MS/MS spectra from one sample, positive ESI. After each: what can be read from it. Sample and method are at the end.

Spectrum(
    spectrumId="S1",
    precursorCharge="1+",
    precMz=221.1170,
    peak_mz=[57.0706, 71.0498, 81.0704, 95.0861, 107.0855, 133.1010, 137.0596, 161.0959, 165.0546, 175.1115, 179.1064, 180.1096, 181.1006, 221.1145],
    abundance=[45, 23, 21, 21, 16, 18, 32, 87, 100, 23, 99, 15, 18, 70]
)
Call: Not annotated. RT 552 s.

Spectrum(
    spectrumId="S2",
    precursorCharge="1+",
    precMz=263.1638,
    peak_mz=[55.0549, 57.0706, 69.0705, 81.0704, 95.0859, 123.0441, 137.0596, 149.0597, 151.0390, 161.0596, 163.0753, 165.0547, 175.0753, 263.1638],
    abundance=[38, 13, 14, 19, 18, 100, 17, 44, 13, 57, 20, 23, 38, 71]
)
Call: The ion is C16H23O3+. (p = 1.00). RT 555 s.
Fragment ions: 263.1638 = precursor; 175.0753 = C11H11O2+; 165.0547 = C9H9O3+; 163.0753 = C10H11O2+; 161.0596 = C10H9O2+; 151.0390 = C8H7O3+; 149.0597 = C9H9O2+; 137.0596 = C8H9O2+; 123.0441 = C7H7O2+; 95.0859 = C7H11+; 81.0704 = C6H9+; 69.0705 = C5H9+; 57.0706 = C4H9+; 55.0549 = C4H7+

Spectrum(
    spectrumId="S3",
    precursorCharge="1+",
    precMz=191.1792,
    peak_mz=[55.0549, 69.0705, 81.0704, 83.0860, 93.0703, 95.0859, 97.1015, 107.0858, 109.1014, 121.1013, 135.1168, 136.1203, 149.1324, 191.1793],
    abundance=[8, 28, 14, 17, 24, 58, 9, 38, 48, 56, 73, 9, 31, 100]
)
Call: The ion is C14H23+. (p = 1.00). RT 559 s.
Fragment ions: 191.1793 = precursor; 149.1324 = C11H17+; 109.1014 = C8H13+; 107.0858 = C8H11+; 97.1015 = C7H13+; 95.0859 = C7H11+; 93.0703 = C7H9+; 83.0860 = C6H11+; 81.0704 = C6H9+; 69.0705 = C5H9+; 55.0549 = C4H7+

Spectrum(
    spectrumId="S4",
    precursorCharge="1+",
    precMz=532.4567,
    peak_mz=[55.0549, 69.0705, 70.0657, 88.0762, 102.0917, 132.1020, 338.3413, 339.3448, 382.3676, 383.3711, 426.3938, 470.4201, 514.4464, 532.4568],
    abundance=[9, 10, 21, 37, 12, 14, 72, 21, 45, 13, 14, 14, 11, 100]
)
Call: Ion C30H62NO6+, likely [M+H]+ of C30H61NO6; structure open. (p = 0.71). RT 560 s.
Fragment ions: 532.4568 = precursor; 514.4464 = C30H60NO5+; 470.4201 = C28H56NO4+; 426.3938 = C26H52NO3+; 382.3676 = C24H48NO2+; 338.3413 = C22H44NO+; 132.1020 = C6H14NO2+; 102.0917 = C5H12NO+; 88.0762 = C4H10NO+; 70.0657 = C4H8N+; 69.0705 = C5H9+; 55.0549 = C4H7+

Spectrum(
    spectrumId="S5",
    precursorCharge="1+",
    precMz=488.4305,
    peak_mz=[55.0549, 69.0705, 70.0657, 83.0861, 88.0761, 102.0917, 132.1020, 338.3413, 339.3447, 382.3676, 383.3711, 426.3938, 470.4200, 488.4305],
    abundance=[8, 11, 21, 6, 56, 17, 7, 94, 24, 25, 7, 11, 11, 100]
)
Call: Ion C28H58NO5+, likely [M+H]+ of C28H57NO5; structure open. (p = 0.81). RT 561 s.
Chance of each structure for C28H57NO5 [M+H]+: 0.18 CCCCCCCCC=CCCCCCCCCN(CCO)CCOCCOCCOCCO; 0.04 CCCCCCCCC=CCCCCCCCCN(CCOCCO)CCOCCOCCO (in silico); 0.78 something else
Fragment ions: 488.4305 = precursor; 470.4200 = C28H56NO4+; 426.3938 = C26H52NO3+; 382.3676 = C24H48NO2+; 338.3413 = C22H44NO+; 132.1020 = C6H14NO2+; 102.0917 = C5H12NO+; 88.0761 = C4H10NO+; 83.0861 = C6H11+; 70.0657 = C4H8N+; 69.0705 = C5H9+; 55.0549 = C4H7+

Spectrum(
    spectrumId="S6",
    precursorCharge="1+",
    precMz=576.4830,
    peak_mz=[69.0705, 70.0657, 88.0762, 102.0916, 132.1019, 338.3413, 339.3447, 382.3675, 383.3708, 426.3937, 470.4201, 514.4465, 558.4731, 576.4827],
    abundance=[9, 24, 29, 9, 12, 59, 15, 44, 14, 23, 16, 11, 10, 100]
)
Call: Formula C32H65NO7 ([M+H]+), rings plus double bonds: 1. No structure assigned. RT 562 s.
Fragment ions: 576.4827 = precursor; 558.4731 = C32H64NO6+; 514.4465 = C30H60NO5+; 470.4201 = C28H56NO4+; 426.3937 = C26H52NO3+; 382.3675 = C24H48NO2+; 338.3413 = C22H44NO+; 132.1019 = C6H14NO2+; 102.0916 = C5H12NO+; 88.0762 = C4H10NO+; 70.0657 = C4H8N+; 69.0705 = C5H9+

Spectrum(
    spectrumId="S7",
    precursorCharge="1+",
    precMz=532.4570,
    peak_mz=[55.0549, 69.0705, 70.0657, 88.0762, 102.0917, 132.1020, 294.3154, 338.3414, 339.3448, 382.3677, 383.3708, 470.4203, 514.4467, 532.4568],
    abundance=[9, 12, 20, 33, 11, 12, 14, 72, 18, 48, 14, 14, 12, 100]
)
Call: Ion C30H62NO6+, likely [M+H]+ of C30H61NO6; structure open. (p = 0.71). RT 565 s.
Fragment ions: 532.4568 = precursor; 514.4467 = C30H60NO5+; 470.4203 = C28H56NO4+; 382.3677 = C24H48NO2+; 338.3414 = C22H44NO+; 294.3154 = C20H40N+; 132.1020 = C6H14NO2+; 102.0917 = C5H12NO+; 88.0762 = C4H10NO+; 70.0657 = C4H8N+; 69.0705 = C5H9+; 55.0549 = C4H7+

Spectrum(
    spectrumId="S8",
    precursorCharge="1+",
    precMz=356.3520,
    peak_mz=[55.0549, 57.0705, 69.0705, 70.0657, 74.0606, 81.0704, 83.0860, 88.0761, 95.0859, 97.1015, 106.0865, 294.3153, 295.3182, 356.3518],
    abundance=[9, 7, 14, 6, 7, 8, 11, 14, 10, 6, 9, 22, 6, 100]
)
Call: The ion is C22H46NO2+. (p = 1.00). RT 566 s.
Fragment ions: 356.3518 = precursor; 294.3153 = C20H40N+; 97.1015 = C7H13+; 95.0859 = C7H11+; 83.0860 = C6H11+; 81.0704 = C6H9+; 69.0705 = C5H9+; 57.0705 = C4H9+; 55.0549 = C4H7+

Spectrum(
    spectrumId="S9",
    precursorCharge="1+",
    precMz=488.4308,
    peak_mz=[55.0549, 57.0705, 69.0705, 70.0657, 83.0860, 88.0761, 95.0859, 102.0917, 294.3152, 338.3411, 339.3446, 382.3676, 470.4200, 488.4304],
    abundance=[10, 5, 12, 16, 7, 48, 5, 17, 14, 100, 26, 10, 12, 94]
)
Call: Ion C28H58NO5+, likely [M+H]+ of C28H57NO5; structure open. (p = 0.80). RT 567 s.
Chance of each structure for C28H57NO5 [M+H]+: 0.18 CCCCCCCCC=CCCCCCCCCN(CCO)CCOCCOCCOCCO; 0.04 CCCCCCCCC=CCCCCCCCCN(CCOCCO)CCOCCOCCO (in silico); 0.78 something else
Fragment ions: 488.4304 = precursor; 470.4200 = C28H56NO4+; 382.3676 = C24H48NO2+; 338.3411 = C22H44NO+; 294.3152 = C20H40N+; 102.0917 = C5H12NO+; 95.0859 = C7H11+; 88.0761 = C4H10NO+; 83.0860 = C6H11+; 70.0657 = C4H8N+; 69.0705 = C5H9+; 57.0705 = C4H9+; 55.0549 = C4H7+

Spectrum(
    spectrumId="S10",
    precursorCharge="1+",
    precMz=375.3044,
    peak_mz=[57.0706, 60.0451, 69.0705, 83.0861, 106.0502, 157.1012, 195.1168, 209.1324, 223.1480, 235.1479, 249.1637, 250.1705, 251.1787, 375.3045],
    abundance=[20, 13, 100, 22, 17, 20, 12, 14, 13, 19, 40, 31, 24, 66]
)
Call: The ion is C28H39+. (p = 1.00). RT 570 s.
Fragment ions: 375.3045 = precursor; 251.1787 = C19H23+; 249.1637 = C19H21+; 235.1479 = C18H19+; 223.1480 = C17H19+; 209.1324 = C16H17+; 195.1168 = C15H15+; 157.1012 = C12H13+; 83.0861 = C6H11+; 69.0705 = C5H9+; 57.0706 = C4H9+

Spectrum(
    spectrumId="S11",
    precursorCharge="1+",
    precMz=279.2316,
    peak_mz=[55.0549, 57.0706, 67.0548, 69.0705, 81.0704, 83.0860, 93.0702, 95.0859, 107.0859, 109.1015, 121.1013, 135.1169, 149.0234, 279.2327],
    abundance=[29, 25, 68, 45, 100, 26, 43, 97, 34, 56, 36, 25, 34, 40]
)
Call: The ion is C18H31O2+. Likely class: Fatty Acyls. (p = 1.00). RT 573 s.
Fragment ions: 279.2327 = precursor; 109.1015 = C8H13+; 107.0859 = C8H11+; 95.0859 = C7H11+; 93.0702 = C7H9+; 83.0860 = C6H11+; 81.0704 = C6H9+; 69.0705 = C5H9+; 67.0548 = C5H7+; 57.0706 = C4H9+; 55.0549 = C4H7+

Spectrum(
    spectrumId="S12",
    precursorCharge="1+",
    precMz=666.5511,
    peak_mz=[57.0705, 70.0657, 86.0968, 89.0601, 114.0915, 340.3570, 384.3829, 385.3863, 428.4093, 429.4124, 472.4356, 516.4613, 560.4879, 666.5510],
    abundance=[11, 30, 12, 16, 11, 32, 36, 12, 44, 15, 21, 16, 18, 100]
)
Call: Ion C36H76NO9+; neutral C36H75NO9, RDBE 0; structure open. RT 576 s.
Fragment ions: 666.5510 = precursor; 560.4879 = C32H66NO6+; 516.4613 = C30H62NO5+; 472.4356 = C28H58NO4+; 428.4093 = C26H54NO3+; 384.3829 = C24H50NO2+; 340.3570 = C22H46NO+; 114.0915 = C6H12NO+; 86.0968 = C5H12N+; 70.0657 = C4H8N+; 57.0705 = C4H9+

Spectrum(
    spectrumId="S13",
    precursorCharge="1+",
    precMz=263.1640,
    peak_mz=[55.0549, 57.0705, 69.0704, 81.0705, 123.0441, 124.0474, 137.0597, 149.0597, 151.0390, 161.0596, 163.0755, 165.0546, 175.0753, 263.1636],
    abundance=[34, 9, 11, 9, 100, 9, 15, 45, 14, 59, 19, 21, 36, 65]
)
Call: The ion is C16H23O3+. (p = 1.00). RT 576 s.
Fragment ions: 263.1636 = precursor; 175.0753 = C11H11O2+; 165.0546 = C9H9O3+; 163.0755 = C10H11O2+; 161.0596 = C10H9O2+; 151.0390 = C8H7O3+; 149.0597 = C9H9O2+; 137.0597 = C8H9O2+; 123.0441 = C7H7O2+; 81.0705 = C6H9+; 69.0704 = C5H9+; 57.0705 = C4H9+; 55.0549 = C4H7+

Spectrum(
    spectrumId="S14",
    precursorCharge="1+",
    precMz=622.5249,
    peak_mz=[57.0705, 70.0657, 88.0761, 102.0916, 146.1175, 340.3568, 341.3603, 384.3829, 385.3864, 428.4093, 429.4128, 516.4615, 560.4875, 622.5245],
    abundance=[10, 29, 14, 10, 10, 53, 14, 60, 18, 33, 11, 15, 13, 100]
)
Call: Formula only (level 4): C34H71NO8, [M+H]+. RT 577 s.
Fragment ions: 622.5245 = precursor; 560.4875 = C32H66NO6+; 516.4615 = C30H62NO5+; 428.4093 = C26H54NO3+; 384.3829 = C24H50NO2+; 340.3568 = C22H46NO+; 146.1175 = C7H16NO2+; 102.0916 = C5H12NO+; 88.0761 = C4H10NO+; 70.0657 = C4H8N+; 57.0705 = C4H9+

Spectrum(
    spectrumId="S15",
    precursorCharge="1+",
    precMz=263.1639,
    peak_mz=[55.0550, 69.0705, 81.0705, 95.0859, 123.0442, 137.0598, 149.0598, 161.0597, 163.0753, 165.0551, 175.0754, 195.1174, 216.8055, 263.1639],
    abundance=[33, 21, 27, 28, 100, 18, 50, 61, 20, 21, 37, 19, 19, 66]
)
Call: The ion is C16H23O3+. (p = 1.00). RT 582 s.
Fragment ions: 263.1639 = precursor; 195.1174 = C15H15+; 175.0754 = C11H11O2+; 165.0551 = C9H9O3+; 163.0753 = C10H11O2+; 161.0597 = C10H9O2+; 149.0598 = C9H9O2+; 137.0598 = C8H9O2+; 123.0442 = C7H7O2+; 95.0859 = C7H11+; 81.0705 = C6H9+; 69.0705 = C5H9+; 55.0550 = C4H7+

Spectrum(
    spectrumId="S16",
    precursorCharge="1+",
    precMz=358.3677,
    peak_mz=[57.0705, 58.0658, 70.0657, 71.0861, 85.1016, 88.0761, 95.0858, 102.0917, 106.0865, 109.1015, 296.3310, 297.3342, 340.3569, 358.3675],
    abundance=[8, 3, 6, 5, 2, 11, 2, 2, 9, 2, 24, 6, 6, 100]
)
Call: The ion is C22H48NO2+. (p = 1.00). RT 583 s.
Fragment ions: 358.3675 = precursor; 340.3569 = C22H46NO+; 296.3310 = C20H42N+; 109.1015 = C8H13+; 95.0858 = C7H11+; 85.1016 = C6H13+; 71.0861 = C5H11+; 57.0705 = C4H9+

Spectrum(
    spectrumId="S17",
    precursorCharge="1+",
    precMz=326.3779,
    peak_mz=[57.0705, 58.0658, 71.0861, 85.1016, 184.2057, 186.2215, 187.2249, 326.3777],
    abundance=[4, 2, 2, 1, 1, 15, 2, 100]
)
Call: Didecyl-dimethylammonium, CCCCCCCCCC[N+](C)(C)CCCCCCCCCC or a close isomer (C22H48N, [M]+). Likely class: Organonitrogen compounds. (p = 0.96). RT 586 s.
Chance of each structure for C22H48N [M]+: 0.96 Didecyl-dimethylammonium, CCCCCCCCCC[N+](C)(C)CCCCCCCCCC; 0.04 something else
Fragment ions: 326.3777 = precursor; 186.2215 = C12H28N+; 184.2057 = C12H26N+; 85.1016 = C6H13+; 71.0861 = C5H11+; 58.0658 = C3H8N+; 57.0705 = C4H9+

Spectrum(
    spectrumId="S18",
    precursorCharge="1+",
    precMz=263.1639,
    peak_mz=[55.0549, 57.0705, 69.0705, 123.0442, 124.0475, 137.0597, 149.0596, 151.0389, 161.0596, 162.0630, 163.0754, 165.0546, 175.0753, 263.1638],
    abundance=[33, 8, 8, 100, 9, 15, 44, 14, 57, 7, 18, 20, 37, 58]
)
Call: The ion is C16H23O3+. (p = 1.00). RT 596 s.
Fragment ions: 263.1638 = precursor; 175.0753 = C11H11O2+; 165.0546 = C9H9O3+; 163.0754 = C10H11O2+; 161.0596 = C10H9O2+; 151.0389 = C8H7O3+; 149.0596 = C9H9O2+; 137.0597 = C8H9O2+; 123.0442 = C7H7O2+; 69.0705 = C5H9+; 57.0705 = C4H9+; 55.0549 = C4H7+

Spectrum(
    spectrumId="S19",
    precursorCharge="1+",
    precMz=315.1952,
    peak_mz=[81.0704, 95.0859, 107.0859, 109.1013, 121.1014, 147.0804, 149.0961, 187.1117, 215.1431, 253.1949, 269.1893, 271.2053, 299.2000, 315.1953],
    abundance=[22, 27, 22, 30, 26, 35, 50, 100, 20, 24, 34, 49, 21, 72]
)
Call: The ion is C20H27O3+. Likely class: Prenol lipids. (p = 1.00). RT 602 s.
Fragment ions: 315.1953 = precursor; 271.2053 = C19H27O+; 269.1893 = C19H25O+; 253.1949 = C19H25+; 215.1431 = C15H19O+; 187.1117 = C13H15O+; 149.0961 = C10H13O+; 147.0804 = C10H11O+; 109.1013 = C8H13+; 107.0859 = C8H11+; 95.0859 = C7H11+; 81.0704 = C6H9+

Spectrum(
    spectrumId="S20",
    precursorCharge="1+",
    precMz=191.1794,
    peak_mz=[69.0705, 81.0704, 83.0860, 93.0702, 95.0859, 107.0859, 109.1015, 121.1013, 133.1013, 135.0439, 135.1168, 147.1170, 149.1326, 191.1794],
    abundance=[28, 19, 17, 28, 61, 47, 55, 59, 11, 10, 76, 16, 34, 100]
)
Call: The ion is C14H23+. (p = 1.00). RT 606 s.
Fragment ions: 191.1794 = precursor; 149.1326 = C11H17+; 109.1015 = C8H13+; 107.0859 = C8H11+; 95.0859 = C7H11+; 93.0702 = C7H9+; 83.0860 = C6H11+; 81.0704 = C6H9+; 69.0705 = C5H9+

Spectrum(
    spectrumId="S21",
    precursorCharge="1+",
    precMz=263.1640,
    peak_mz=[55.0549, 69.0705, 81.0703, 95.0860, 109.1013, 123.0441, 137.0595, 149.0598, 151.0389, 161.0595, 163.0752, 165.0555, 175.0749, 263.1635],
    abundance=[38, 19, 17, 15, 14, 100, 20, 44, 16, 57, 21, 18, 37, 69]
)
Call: The ion is C16H23O3+. (p = 1.00). RT 613 s.
Fragment ions: 263.1635 = precursor; 175.0749 = C11H11O2+; 165.0555 = C9H9O3+; 163.0752 = C10H11O2+; 161.0595 = C10H9O2+; 151.0389 = C8H7O3+; 149.0598 = C9H9O2+; 137.0595 = C8H9O2+; 123.0441 = C7H7O2+; 109.1013 = C8H13+; 95.0860 = C7H11+; 81.0703 = C6H9+; 69.0705 = C5H9+; 55.0549 = C4H7+

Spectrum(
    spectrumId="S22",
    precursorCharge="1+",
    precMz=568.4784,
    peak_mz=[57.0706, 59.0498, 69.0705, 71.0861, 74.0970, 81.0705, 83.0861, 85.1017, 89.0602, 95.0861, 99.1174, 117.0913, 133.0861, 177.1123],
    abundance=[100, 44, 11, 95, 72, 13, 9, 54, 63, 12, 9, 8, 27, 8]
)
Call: The ion is C30H66NO8+. (p = 1.00). RT 631 s.
Fragment ions: 117.0913 = C6H13O2+; 99.1174 = C7H15+; 95.0861 = C7H11+; 85.1017 = C6H13+; 83.0861 = C6H11+; 81.0705 = C6H9+; 71.0861 = C5H11+; 69.0705 = C5H9+; 59.0498 = C3H7O+; 57.0706 = C4H9+

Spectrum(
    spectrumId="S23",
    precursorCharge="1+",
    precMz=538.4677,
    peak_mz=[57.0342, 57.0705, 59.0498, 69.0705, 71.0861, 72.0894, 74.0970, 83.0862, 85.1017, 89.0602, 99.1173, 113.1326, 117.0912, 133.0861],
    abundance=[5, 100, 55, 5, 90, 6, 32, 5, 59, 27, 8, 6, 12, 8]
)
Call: The ion is C29H64NO7+. (p = 0.94). RT 642 s.
Fragment ions: 117.0912 = C6H13O2+; 113.1326 = C8H17+; 99.1173 = C7H15+; 85.1017 = C6H13+; 83.0862 = C6H11+; 71.0861 = C5H11+; 69.0705 = C5H9+; 59.0498 = C3H7O+; 57.0705 = C4H9+; 57.0342 = C3H5O+

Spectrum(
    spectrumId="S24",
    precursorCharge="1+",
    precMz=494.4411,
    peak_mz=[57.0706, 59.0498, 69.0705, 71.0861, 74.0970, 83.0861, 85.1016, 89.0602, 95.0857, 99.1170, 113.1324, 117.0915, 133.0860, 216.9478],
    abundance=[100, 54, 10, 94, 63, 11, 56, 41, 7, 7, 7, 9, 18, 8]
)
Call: The ion is C27H60NO6+. (p = 0.99). RT 642 s.
Fragment ions: 117.0915 = C6H13O2+; 113.1324 = C8H17+; 99.1170 = C7H15+; 95.0857 = C7H11+; 85.1016 = C6H13+; 83.0861 = C6H11+; 71.0861 = C5H11+; 69.0705 = C5H9+; 59.0498 = C3H7O+; 57.0706 = C4H9+

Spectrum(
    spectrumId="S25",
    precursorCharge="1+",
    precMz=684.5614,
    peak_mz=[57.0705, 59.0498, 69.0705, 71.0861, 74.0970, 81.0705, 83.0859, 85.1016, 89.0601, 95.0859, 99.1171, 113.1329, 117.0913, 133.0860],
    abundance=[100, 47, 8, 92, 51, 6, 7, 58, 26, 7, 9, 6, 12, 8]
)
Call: The ion is C36H78NO10+. Likely class: Organooxygen compounds. (p = 0.98). RT 649 s.
Fragment ions: 117.0913 = C6H13O2+; 113.1329 = C8H17+; 99.1171 = C7H15+; 95.0859 = C7H11+; 85.1016 = C6H13+; 83.0859 = C6H11+; 81.0705 = C6H9+; 71.0861 = C5H11+; 69.0705 = C5H9+; 59.0498 = C3H7O+; 57.0705 = C4H9+

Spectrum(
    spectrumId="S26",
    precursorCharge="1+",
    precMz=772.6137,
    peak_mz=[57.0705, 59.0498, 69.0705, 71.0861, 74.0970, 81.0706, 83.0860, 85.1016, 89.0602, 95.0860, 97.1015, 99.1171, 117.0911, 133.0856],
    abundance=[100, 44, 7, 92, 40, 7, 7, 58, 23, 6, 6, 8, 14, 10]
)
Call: The ion is C40H86NO12+. Likely class: Organooxygen compounds. (p = 0.95). RT 649 s.
Fragment ions: 117.0911 = C6H13O2+; 99.1171 = C7H15+; 97.1015 = C7H13+; 95.0860 = C7H11+; 89.0602 = C4H9O2+; 85.1016 = C6H13+; 83.0860 = C6H11+; 81.0706 = C6H9+; 71.0861 = C5H11+; 69.0705 = C5H9+; 59.0498 = C3H7O+; 57.0705 = C4H9+

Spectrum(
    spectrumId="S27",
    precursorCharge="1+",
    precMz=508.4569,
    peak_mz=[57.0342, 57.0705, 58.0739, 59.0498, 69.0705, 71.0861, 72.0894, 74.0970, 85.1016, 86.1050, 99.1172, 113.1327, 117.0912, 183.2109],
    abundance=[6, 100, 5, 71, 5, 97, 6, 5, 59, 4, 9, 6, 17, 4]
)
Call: Ion C28H62NO6+, likely [M+NH4]+ of C28H58O6; structure open. (p = 0.92). RT 656 s.
Chance of each structure for C28H58O6 [M+NH4]+: 0.09 CCCCCCCCCCCCCOCC(C)OCC(C)OCC(C)OCC(C)OCC(C)O (in silico); 0.04 CCCCCCCCCCCCCCCCOCC(C)OCC(C)OCCOCCOCCO (in silico); 0.87 something else
Fragment ions: 117.0912 = C6H13O2+; 113.1327 = C8H17+; 99.1172 = C7H15+; 85.1016 = C6H13+; 71.0861 = C5H11+; 69.0705 = C5H9+; 59.0498 = C3H7O+; 57.0705 = C4H9+; 57.0342 = C3H5O+

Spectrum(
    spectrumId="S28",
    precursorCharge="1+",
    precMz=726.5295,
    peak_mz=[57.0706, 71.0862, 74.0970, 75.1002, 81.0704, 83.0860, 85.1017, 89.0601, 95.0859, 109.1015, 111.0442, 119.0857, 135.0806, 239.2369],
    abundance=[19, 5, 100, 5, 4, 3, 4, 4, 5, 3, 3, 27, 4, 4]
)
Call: Not annotated. RT 661 s.

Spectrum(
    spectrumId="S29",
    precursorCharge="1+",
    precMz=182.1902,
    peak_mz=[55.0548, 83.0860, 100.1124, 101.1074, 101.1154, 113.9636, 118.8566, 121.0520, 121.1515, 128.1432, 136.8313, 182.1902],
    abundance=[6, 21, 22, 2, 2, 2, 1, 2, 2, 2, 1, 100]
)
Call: The ion is C12H24N+. Likely class: Organonitrogen compounds. (p = 1.00). RT 665 s.
Fragment ions: 182.1902 = precursor; 128.1432 = C8H18N+; 100.1124 = C6H14N+; 83.0860 = C6H11+; 55.0548 = C4H7+

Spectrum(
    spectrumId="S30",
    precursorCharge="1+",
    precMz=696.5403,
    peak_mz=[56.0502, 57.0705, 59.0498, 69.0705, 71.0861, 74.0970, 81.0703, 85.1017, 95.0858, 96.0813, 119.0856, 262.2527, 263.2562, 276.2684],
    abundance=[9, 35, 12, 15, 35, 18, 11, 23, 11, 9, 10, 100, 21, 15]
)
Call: The ion is C40H74NO8+. (p = 1.00). RT 668 s.
Fragment ions: 276.2684 = C19H34N+; 262.2527 = C18H32N+; 119.0856 = C9H11+; 96.0813 = C6H10N+; 95.0858 = C7H11+; 85.1017 = C6H13+; 81.0703 = C6H9+; 74.0970 = C4H12N+; 71.0861 = C5H11+; 69.0705 = C5H9+; 59.0498 = C3H7O+; 57.0705 = C4H9+; 56.0502 = C3H6N+

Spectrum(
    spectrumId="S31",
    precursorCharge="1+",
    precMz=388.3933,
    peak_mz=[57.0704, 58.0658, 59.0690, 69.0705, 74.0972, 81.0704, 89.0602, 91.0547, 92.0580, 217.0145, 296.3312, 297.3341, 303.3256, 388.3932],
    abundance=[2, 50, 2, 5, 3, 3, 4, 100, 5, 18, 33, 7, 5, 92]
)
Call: N-Benzyldimethylstearyl ammonium, CCCCCCCCCCCCCCCCCC[N+](C)(C)Cc1ccccc1 or a close isomer (C27H50N, [M]+). (p = 0.95). RT 669 s.
Chance of each structure for C27H50N [M]+: 0.95 N-Benzyldimethylstearyl ammonium, CCCCCCCCCCCCCCCCCC[N+](C)(C)Cc1ccccc1; 0.05 something else
Fragment ions: 388.3932 = precursor; 296.3312 = C20H42N+; 91.0547 = C7H7+; 69.0705 = C5H9+; 58.0658 = C3H8N+

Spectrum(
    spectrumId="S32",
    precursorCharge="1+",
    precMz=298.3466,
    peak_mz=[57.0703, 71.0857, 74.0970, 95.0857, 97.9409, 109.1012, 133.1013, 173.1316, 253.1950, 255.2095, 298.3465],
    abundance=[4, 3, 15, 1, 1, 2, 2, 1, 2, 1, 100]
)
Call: The ion is C20H44N+. Likely class: Organonitrogen compounds. (p = 1.00). RT 670 s.
Fragment ions: 298.3465 = precursor; 74.0970 = C4H12N+; 71.0857 = C5H11+; 57.0703 = C4H9+

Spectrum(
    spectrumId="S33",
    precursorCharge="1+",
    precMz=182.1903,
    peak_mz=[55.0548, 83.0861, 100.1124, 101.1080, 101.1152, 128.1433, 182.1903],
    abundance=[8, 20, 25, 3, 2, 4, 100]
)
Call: The ion is C12H24N+. (p = 1.00). RT 671 s.
Fragment ions: 182.1903 = precursor; 128.1433 = C8H18N+; 100.1124 = C6H14N+; 83.0861 = C6H11+; 55.0548 = C4H7+

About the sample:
Source given for the study: environmental samples
Acquired on: Q Exactive HF
Preparation in this study: Soil extracts analysed by LC-MS/MS on a Q Exactive HF in positive mode.
Study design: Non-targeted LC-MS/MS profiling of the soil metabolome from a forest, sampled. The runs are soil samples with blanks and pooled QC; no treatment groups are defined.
Sample: method: positive mode LC-MS/MS, Q Exactive HF; material: forest soil; setting: forest
Data set: Tuebingen Forest Soil Meta-Metabolome
Keywords: Soil, Meta-Metabolome
